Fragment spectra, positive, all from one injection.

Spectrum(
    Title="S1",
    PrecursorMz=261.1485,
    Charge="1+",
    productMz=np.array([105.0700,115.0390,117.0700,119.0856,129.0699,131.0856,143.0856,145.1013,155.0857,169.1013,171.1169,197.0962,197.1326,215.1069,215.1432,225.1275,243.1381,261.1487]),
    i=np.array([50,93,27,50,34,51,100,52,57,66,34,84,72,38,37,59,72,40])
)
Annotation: Composition C16H21O3+; not identified further. Confidence 1.00. Retention 251 s.

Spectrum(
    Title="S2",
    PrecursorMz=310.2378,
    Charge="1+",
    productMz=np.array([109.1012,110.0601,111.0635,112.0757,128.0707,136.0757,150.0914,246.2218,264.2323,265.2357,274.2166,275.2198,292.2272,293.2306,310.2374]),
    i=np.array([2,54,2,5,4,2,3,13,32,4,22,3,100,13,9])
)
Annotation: Composition C18H32NO3+; not identified further. Confidence 1.00. Retention 253 s.

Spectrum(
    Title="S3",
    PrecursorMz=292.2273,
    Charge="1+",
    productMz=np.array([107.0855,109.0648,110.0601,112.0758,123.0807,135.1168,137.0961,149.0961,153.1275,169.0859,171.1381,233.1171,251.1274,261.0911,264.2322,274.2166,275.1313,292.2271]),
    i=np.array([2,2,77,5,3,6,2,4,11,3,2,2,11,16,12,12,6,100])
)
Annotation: Composition C18H30NO2+; not identified further. Confidence 0.98. Retention 253 s.

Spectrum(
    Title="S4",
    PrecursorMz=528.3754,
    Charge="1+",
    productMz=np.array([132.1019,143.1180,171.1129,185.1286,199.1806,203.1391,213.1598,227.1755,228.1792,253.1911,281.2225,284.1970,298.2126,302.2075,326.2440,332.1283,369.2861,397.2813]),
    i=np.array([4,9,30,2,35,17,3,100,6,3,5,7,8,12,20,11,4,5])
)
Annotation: Main product ions: 326.2440 C17H32N3O3+, 302.2075 C14H28N3O4+, 227.1755 C12H23N2O2+, 203.1391 C9H19N2O3+, 199.1806 C11H23N2O+, 171.1129 C8H15N2O2+. C26H50N5O6+; most likely C26H49N5O6 as [M+H]+. No structure assigned. Class: Carboxylic acids and derivatives. Confidence 0.99. Retention 254 s.

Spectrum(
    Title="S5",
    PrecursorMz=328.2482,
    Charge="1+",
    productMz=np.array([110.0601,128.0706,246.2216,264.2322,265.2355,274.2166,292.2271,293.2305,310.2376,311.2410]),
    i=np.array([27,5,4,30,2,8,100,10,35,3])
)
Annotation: C18H34NO4+; most likely C18H33NO4 as [M+H]+. No structure assigned. Confidence 0.86. Retention 255 s.

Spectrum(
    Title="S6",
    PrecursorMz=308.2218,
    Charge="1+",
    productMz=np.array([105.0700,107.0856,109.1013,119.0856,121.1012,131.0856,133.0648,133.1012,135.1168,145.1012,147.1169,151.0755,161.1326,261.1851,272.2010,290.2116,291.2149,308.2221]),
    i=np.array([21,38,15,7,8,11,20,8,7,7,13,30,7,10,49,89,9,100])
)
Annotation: Composition C18H30NO3+; not identified further. Confidence 0.99. Retention 255 s.

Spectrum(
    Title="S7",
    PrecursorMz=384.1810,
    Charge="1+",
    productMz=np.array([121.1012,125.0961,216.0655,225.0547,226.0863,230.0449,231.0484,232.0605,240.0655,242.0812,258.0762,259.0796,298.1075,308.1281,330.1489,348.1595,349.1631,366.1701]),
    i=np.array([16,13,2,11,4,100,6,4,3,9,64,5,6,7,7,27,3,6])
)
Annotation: Fragment formulas: 348.1595 C22H22NO3+, 258.0762 C14H12NO4+, 230.0449 C12H8NO4+, 121.1012 C9H13+. Composition C22H26NO5+; not identified further. Confidence 1.00. Retention 256 s.

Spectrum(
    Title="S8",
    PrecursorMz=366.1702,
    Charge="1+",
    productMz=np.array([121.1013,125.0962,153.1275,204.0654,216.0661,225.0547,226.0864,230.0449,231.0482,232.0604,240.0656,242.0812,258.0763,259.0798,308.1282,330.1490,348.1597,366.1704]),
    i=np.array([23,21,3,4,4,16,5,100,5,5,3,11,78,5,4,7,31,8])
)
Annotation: Composition C22H24NO4+; not identified further. Confidence 0.98. Retention 256 s.

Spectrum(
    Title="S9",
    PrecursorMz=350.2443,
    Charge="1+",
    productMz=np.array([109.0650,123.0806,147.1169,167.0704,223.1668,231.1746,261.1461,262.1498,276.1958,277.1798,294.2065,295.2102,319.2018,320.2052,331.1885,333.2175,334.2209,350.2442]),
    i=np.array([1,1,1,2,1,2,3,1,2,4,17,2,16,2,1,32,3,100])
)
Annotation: Fragment formulas: 333.2175 C19H29N2O3+, 319.2018 C18H27N2O3+, 294.2065 C17H28NO3+, 277.1798 C17H25O3+. Formula only (level 4): C19H31N3O3, [M+H]+. Retention 258 s.

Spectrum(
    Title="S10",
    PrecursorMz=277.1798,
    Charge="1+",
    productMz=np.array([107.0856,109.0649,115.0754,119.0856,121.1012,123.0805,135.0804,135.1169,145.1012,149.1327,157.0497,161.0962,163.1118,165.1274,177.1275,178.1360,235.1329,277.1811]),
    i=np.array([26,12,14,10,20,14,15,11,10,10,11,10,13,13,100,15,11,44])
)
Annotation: Composition C17H25O3+; not identified further. Confidence 0.98. Retention 260 s.

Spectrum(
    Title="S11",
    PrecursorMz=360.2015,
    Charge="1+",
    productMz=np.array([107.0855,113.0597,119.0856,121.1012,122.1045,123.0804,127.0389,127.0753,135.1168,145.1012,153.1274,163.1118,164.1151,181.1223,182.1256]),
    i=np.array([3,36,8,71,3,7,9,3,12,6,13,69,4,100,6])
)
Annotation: Peaks explained: 181.1223 C11H17O2+, 121.1012 C9H13+. C17H30NO7+; most likely C17H26O7 as [M+NH4]+. No structure assigned. Confidence 0.98. Retention 261 s.

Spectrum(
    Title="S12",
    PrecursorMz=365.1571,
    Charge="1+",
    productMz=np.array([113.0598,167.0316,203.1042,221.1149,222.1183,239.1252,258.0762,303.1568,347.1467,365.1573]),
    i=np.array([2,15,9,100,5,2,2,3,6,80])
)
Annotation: C17H26NaO7+; most likely C17H26O7 as [M+Na]+. No structure assigned. Confidence 0.99. Retention 261 s.

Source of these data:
Source: Streptomyces sp.
Acquired on: Q Exactive
Preparation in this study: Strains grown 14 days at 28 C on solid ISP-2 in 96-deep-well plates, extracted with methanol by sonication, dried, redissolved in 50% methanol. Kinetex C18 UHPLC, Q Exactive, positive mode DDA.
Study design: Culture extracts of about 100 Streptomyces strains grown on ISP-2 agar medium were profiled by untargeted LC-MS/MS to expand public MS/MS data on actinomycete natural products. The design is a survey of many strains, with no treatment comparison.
Run details: time: 14 days; medium: ISP-2 agar; extract: methanol; method: C18 reversed phase, positive mode DDA, Q Exactive; material: culture extract
Dataset: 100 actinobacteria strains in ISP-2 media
